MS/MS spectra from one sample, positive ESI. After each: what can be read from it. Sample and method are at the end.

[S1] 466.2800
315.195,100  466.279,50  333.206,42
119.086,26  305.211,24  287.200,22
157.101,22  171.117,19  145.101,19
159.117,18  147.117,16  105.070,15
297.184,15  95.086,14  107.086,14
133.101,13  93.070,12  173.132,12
Ion formula C25H40NO7+; adduct and structure open. Estimated probability 0.98. CE 27.5.

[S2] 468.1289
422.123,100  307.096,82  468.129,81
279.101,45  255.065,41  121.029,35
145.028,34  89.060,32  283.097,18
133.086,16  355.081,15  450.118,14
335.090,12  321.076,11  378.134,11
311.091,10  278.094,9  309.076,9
Best ion formula, uncertain: C24H22NO9+. Estimated probability 0.84. CE 27.5.

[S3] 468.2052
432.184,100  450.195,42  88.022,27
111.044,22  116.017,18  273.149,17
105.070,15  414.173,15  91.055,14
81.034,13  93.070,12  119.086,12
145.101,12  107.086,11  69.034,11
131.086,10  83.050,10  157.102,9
C23H34NO7S+; most likely C23H33NO7S as [M+H]+. No structure assigned. Estimated probability 0.82. CE 27.5.

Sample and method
Organism listed for the study: Scutellaria barbata
Mass spectrometer: Q Exactive
Study: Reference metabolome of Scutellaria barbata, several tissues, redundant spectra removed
